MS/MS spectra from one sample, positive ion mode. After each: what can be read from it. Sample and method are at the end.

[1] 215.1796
215.1796 999 precursor
187.1483 89 C14H19+
173.1326 288 C13H17+
170.0810 30
159.1169 272 C12H15+
147.1168 86 C11H15+
145.1012 220 C11H13+
135.1163 38 C10H15+
133.1012 182 C10H13+
131.0855 290 C10H11+
123.0806 33
121.1011 71 C9H13+
119.0856 122 C9H11+
117.0698 93 C9H9+
109.1012 62 C8H13+
107.0854 47 C8H11+
105.0699 89 C8H9+
95.0855 120 C7H11+
93.0700 56 C7H9+
91.0542 104 C7H7+
81.0700 97 C6H9+
79.0544 54 C6H7+
-> Ion formula C16H23+; adduct and structure open. It comes off at 663 s.

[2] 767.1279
395.0589 999 C15H16NaO11+
377.0382 73
263.0402 41 C9H11O9+
233.0270 849 C6H10NaO8+
221.0298 109 C7H9O8+
185.0210 104 C9H6NaO3+
163.0391 504 C9H7O3+
145.0285 64 C9H5O2+
135.0440 56 C8H7O2+
-> Ion formula C30H32NaO22+; adduct and structure open. Likely class: Organooxygen compounds. It comes off at 934 s.

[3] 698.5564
518.4941 162 C34H64NO2+
264.2684 999 C18H34N+
252.2684 156 C17H34N+
-> Fragments are those of a hexosylceramide. Mass fits HexCer 18:1;O2/16:1, C40H75NO8, as [M+H]+. Double-bond positions are not determined. It comes off at 921 s.

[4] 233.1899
233.1900 999 precursor
215.1796 753 C16H23+
187.1479 82 C14H19+
173.1326 183 C13H17+
159.1169 171 C12H15+
149.1325 288 C11H17+
147.1168 159 C11H15+
145.1012 220 C11H13+
135.1168 459 C10H15+
133.1011 223 C10H13+
131.0855 214 C10H11+
123.1169 73 C9H15+
121.1012 280 C9H13+
119.0855 138 C9H11+
109.1012 81 C8H13+
107.0855 275 C8H11+
105.0700 130 C8H9+
95.0855 175 C7H11+
93.0699 404 C7H9+
91.0542 168 C7H7+
81.0700 219 C6H9+
79.0544 284 C6H7+
-> Ion formula C16H25O+; adduct and structure open. It comes off at 662 s.

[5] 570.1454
325.0705 93 C18H13O6+
307.0596 47 C18H11O5+
297.0746 134 C17H13O5+
291.0341 92 C10H11O10+
279.0653 141 C17H11O4+
269.0810 49 C16H13O4+
251.0701 73 C16H11O3+
245.0289 50 C9H9O8+
163.0391 999 C9H7O3+
147.0444 129 C9H7O2+
145.0284 97 C9H5O2+
135.0441 134 C8H7O2+
129.0182 60 C5H5O4+
123.0441 46 C7H7O2+
117.0337 44 C8H5O+
101.0232 90 C4H5O3+
99.0077 65 C4H3O3+
-> Ion C24H28NO15+; neutral C24H24O15, RDBE 13; structure open. It comes off at 936 s.

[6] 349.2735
349.2737 999 precursor
331.2622 48
293.2106 199
179.1431 237 C12H19O+
149.1324 25 C11H17+
137.0959 33 C9H13O+
135.1166 28 C10H15+
135.0801 25 C9H11O+
133.1008 27 C10H13+
123.1164 25 C9H15+
123.0804 482 C8H11O+
121.1010 57 C9H13+
119.0854 40 C9H11+
109.1011 60 C8H13+
109.0648 75 C7H9O+
107.0853 56 C8H11+
105.0698 28 C8H9+
95.0857 98 C7H11+
93.0697 52 C7H9+
83.0856 35 C6H11+
81.0701 66 C6H9+
79.0543 26 C6H7+
-> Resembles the [M+H]+ spectrum of FA 18:3 ethyl ester (m/z 307.2632); the precursor differs by +C2H2O. Ion C22H37O3+, neutral C22H36O3. The scaffold is a hypothesis. It comes off at 846 s.

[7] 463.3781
463.3763 345 precursor
447.3460 126 C28H47O4+
445.3682 376 C29H49O3+
417.3734 172 C28H49O2+
347.3306 166 C24H43O+
319.2995 116 C22H39O+
177.0916 122 C11H13O2+
139.0755 999 C8H11O2+
127.0755 429 C7H11O2+
125.0598 125 C7H9O2+
123.0805 128 C8H11O+
111.1172 51 C8H15+
109.1009 43 C8H13+
109.0649 145 C7H9O+
97.1012 111 C7H13+
95.0857 141 C7H11+
85.1014 142 C6H13+
83.0857 121 C6H11+
81.0701 155 C6H9+
71.0859 121 C5H11+
-> Ion formula C29H51O4+; adduct and structure open. It comes off at 917 s.

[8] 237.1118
237.1116 856 precursor
219.1017 209 C13H15O3+
209.1172 999 C12H17O3+
195.1015 250 C11H15O3+
191.1065 314 C12H15O2+
181.1225 106 C11H17O2+
181.0496 789 C9H9O4+
179.1069 127 C11H15O2+
163.0392 146 C9H7O3+
153.0547 478 C8H9O3+
137.0961 120 C9H13O+
135.0439 162 C8H7O2+
125.0598 215 C7H9O2+
125.0231 127 C6H5O3+
121.1012 131 C9H13+
111.0804 209 C7H11O+
111.0440 534 C6H7O2+
109.1011 106 C8H13+
107.0856 108 C8H11+
95.0854 107 C7H11+
83.0857 104 C6H11+
83.0493 159 C5H7O+
-> Ion formula C13H17O4+; adduct and structure open. It comes off at 745 s.

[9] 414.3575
396.3477 142 C24H46NO3+
293.2834 104 C20H37O+
111.1167 94 C8H15+
109.1014 61 C8H13+
104.0706 999 C4H10NO2+
102.0549 124 C4H8NO2+
97.1013 176 C7H13+
95.0856 55 C7H11+
85.1013 41 C6H13+
83.0856 242 C6H11+
81.0702 47 C6H9+
71.0858 56 C5H11+
-> Ion formula C24H48NO4+; adduct and structure open. Likely class: Carboxylic acids and derivatives. It comes off at 835 s.

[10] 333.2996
151.0964 280 C6H15O4+
135.1168 40 C10H15+
133.1013 54 C10H13+
133.0859 188
123.0802 49 C8H11O+
109.1011 142 C8H13+
109.0647 44 C7H9O+
107.0702 102 C4H11O3+
105.0697 49 C8H9+
95.0856 140 C7H11+
91.0543 122 C7H7+
89.0597 999
85.1012 160 C6H13+
81.0701 40 C6H9+
71.0858 251 C5H11+
-> Ion C19H41O4+, likely [M+H]+ of C19H40O4; structure open. It comes off at 838 s.
Chance of each structure for C19H40O4 [M+H]+: 2-[2-(2-tridecoxyethoxy)ethoxy]ethanol, CCCCCCCCCCCCCOCCOCCOCCO (0.51) | something else (0.49)

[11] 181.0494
163.1116 222
163.0390 999 C9H7O3+
145.1011 179
145.0284 234 C9H5O2+
135.1167 168
135.0803 202
135.0440 301 C8H7O2+
125.0596 331 C7H9O2+
123.0804 59
117.0334 107 C8H5O+
116.9718 70
111.0440 845 C6H7O2+
109.0648 52 C7H9O+
107.0855 230
105.0698 55
97.0648 75 C6H9O+
95.0855 119
93.0698 144 C7H9+
89.0385 79 C7H5+
83.0492 135 C5H7O+
81.0700 65 C6H9+
79.0544 57 C6H7+
-> Ion formula C9H9O4+; adduct and structure open. It comes off at 695 s.

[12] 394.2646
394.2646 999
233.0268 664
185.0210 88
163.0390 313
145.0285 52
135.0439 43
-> No annotation. It comes off at 705 s.

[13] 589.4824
589.4835 999 precursor
571.4723 225 C37H63O4+
335.2594 178 C21H35O3+
311.2577 263 C19H35O3+
261.2211 274 C18H29O+
147.1169 184 C11H15+
145.1013 164 C11H13+
135.1166 268 C10H15+
133.1011 174 C10H13+
123.1168 162 C9H15+
121.1012 403 C9H13+
119.0857 324 C9H11+
109.1014 333 C8H13+
107.0854 383 C8H11+
105.0700 213 C8H9+
97.1010 202 C7H13+
95.0855 664 C7H11+
93.0699 480 C7H9+
91.0542 202 C7H7+
83.0856 175 C6H11+
81.0700 800 C6H9+
79.0543 374 C6H7+
-> Ion formula C37H65O5+; adduct and structure open. It comes off at 862 s.

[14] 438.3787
421.3522 238 C23H49O6+
271.2631 51
239.1490 216 C10H23O6+
177.1121 95
133.0859 438
89.0598 999
85.1012 200 C6H13+
73.0651 48 C4H9O+
71.0859 201 C5H11+
-> Ion C23H52NO6+, likely [M+NH4]+ of C23H48O6; structure open. It comes off at 834 s.
Chance of each structure for C23H48O6 [M+NH4]+: 2-[2-[2-[2-(2-tridecoxyethoxy)ethoxy]ethoxy]ethoxy]ethanol, CCCCCCCCCCCCCOCCOCCOCCOCCOCCO (0.30) | something else (0.70)

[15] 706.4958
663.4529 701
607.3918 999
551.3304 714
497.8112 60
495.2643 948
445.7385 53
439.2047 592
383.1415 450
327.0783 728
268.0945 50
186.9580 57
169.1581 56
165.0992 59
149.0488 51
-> Unknown. It comes off at 880 s.

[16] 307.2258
275.2002 748 C18H27O2+
203.1277 658
153.0910 197
149.0962 902 C10H13O+
147.1169 218 C11H15+
135.0805 325 C9H11O+
133.1012 303 C10H13+
131.0855 194 C10H11+
125.0961 912 C8H13O+
121.1012 246 C9H13+
119.0856 322 C9H11+
109.1012 343 C8H13+
107.0855 999 C8H11+
107.0492 323 C7H7O+
105.0699 405 C8H9+
97.1012 612 C7H13+
95.0855 310 C7H11+
93.0699 547 C7H9+
91.0542 326 C7H7+
83.0857 267 C6H11+
81.0700 475 C6H9+
79.0544 893 C6H7+
-> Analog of FA 18:4;O; mass difference +14.0157, +CH2. Ion C19H31O3+, neutral C19H30O3. Likely change: one more CH2 (methylated form or homolog). Treat the relationship as a lead only. It comes off at 786 s.

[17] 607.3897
551.3266 624 C34H48O4P+
495.2654 999 C30H40O4P+
439.2019 719 C26H32O4P+
383.1410 537 C22H24O4P+
327.1156 87
327.0785 939 C18H16O4P+
275.7272 52
183.8198 45
176.0805 46
93.0697 54 C7H9+
83.0858 45 C6H11+
-> Ion C38H56O4P+, likely [M+H]+ of C38H55O4P; structure open. It comes off at 875 s.
Chance of each structure for C38H55O4P [M+H]+: CC(C)(C)c1ccc(OP(=O)(Oc2ccc(C(C)(C)C)cc2C(C)(C)C)Oc2ccc(C(C)(C)C)cc2C(C)(C)C)cc1 (in silico) (0.15) | (2-tert-butylphenyl) bis(2,4-ditert-butylphenyl) phosphate, CC(C)(C)c1ccc(OP(=O)(Oc2ccccc2C(C)(C)C)Oc2ccc(C(C)(C)C)cc2C(C)(C)C)c(C(C)(C)C)c1 (0.14) | something else (0.71)

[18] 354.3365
354.3373 277 precursor
337.3094 104 C22H41O2+
336.3262 173 C22H42NO+
319.2994 504 C22H39O+
301.2880 221 C22H37+
161.1323 105 C12H17+
149.1330 103 C11H17+
135.1164 98 C10H15+
133.1012 113 C10H13+
125.1323 190 C9H17+
123.1167 186 C9H15+
121.1010 259 C9H13+
119.0854 104 C9H11+
111.1170 513 C8H15+
109.1012 483 C8H13+
103.0755 416 C5H11O2+
97.1012 999 C7H13+
95.0854 889 C7H11+
85.1013 108 C6H13+
83.0856 989 C6H11+
81.0701 783 C6H9+
71.0859 318 C5H11+
-> Ion formula C22H44NO2+; adduct and structure open. It comes off at 873 s.

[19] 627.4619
609.4493 451 C39H61O5+
447.3477 258 C28H47O4+
335.2581 761 C21H35O3+
275.1991 654
257.1902 132 C18H25O+
219.1743 999 C15H23O+
159.1169 112 C12H15+
149.0964 284 C10H13O+
145.1014 228 C11H13+
133.1011 283 C10H13+
131.0855 298 C10H11+
121.1009 252 C9H13+
119.0856 548 C9H11+
117.0702 237 C9H9+
109.1013 437 C8H13+
107.0856 649 C8H11+
105.0699 454 C8H9+
95.0854 404 C7H11+
93.0697 690 C7H9+
91.0543 451 C7H7+
81.0701 544 C6H9+
79.0544 585 C6H7+
-> Tentative composition C39H63O6+. It comes off at 873 s.

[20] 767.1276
395.0587 999 C15H16NaO11+
377.0412 53
233.0268 922 C6H10NaO8+
221.0294 82 C7H9O8+
185.0210 106 C9H6NaO3+
163.0390 481 C9H7O3+
145.0279 53 C9H5O2+
135.0442 40 C8H7O2+
-> Ion formula C30H32NaO22+; adduct and structure open. It comes off at 688 s.

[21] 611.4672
611.4672 999 precursor
335.2581 318 C21H35O3+
259.2054 303 C18H27O+
173.1319 289 C13H17+
161.1320 271 C12H17+
159.1166 359 C12H15+
157.1012 259 C12H13+
147.1167 429 C11H15+
145.1013 422 C11H13+
135.1169 275 C10H15+
133.1011 469 C10H13+
131.0855 419 C10H11+
121.1009 519 C9H13+
119.0855 574 C9H11+
109.1010 362 C8H13+
107.0857 448 C8H11+
105.0699 565 C8H9+
95.0856 708 C7H11+
93.0699 667 C7H9+
91.0541 487 C7H7+
81.0700 793 C6H9+
79.0544 513 C6H7+
-> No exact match. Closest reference: DG 36:6 ([M+H]+ 613.4827), shifted by -2.0157 (-H2). Likely C39H62O5, observed as [M+H]+. Reads as two fewer hydrogens (one more ring or double bond). The link is tentative. It comes off at 863 s.

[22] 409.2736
409.2739 353 precursor
221.1538 999 C14H21O2+
203.1431 260 C14H19O+
165.0911 638 C10H13O2+
159.1168 225 C12H15+
151.0755 318 C9H11O2+
147.1168 310 C11H15+
147.0805 288 C10H11O+
145.1012 446 C11H13+
133.1012 235 C10H13+
131.0856 237 C10H11+
123.0805 329 C8H11O+
121.1013 255 C9H13+
121.0648 251 C8H9O+
119.0856 518 C9H11+
107.0855 295 C8H11+
105.0699 735 C8H9+
95.0856 432 C7H11+
95.0491 439 C6H7O+
93.0699 571 C7H9+
91.0542 278 C7H7+
81.0700 358 C6H9+
-> Ion C27H37O3+, likely [M+H]+ of C27H36O3; structure open. It comes off at 792 s.
Chance of each structure for C27H36O3 [M+H]+: Apo-10'-violaxanthal, CC(C=CC=O)=CC=CC=C(C)C=CC=C(C)C=CC12OC1(C)CC(O)CC2(C)C (0.23) | CC(C=CC=O)=CC=CC=C(C)C=CC=C(C)C1C=C2C(C)(C)CC(O)CC2(C)O1 (in silico) (0.05) | CC(=O)CCCC(C)(C)C(=O)C=CC(C)=CC=CC(C)=CC=CC=C(C)C=CC=O (0.03) | something else (0.69)

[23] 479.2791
479.2793 999 precursor
433.2721 235 C29H37O3+
312.2066 304
221.1531 68 C14H21O2+
195.1164 168 C15H15+
183.1167 69 C14H15+
169.1013 70 C13H13+
161.0960 86 C11H13O+
159.1167 89 C12H15+
157.1015 68 C12H13+
151.0751 94 C9H11O2+
149.0960 74 C10H13O+
147.0804 160 C10H11O+
145.1010 87 C11H13+
143.0857 90 C11H11+
135.0805 75 C9H11O+
131.0855 79 C10H11+
119.0856 163 C9H11+
109.0650 407 C7H9O+
107.0853 73 C8H11+
105.0702 138 C8H9+
95.0854 74 C7H11+
-> Ion formula C30H39O5+; adduct and structure open. It comes off at 886 s.

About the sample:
Species: Solanum lycopersicum
Mass spectrometer: Q Exactive
Extract: methanol-water (1:1)
Method: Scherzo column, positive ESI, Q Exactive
Material: Stem
Project: Tomato Endophyte Positive Mode
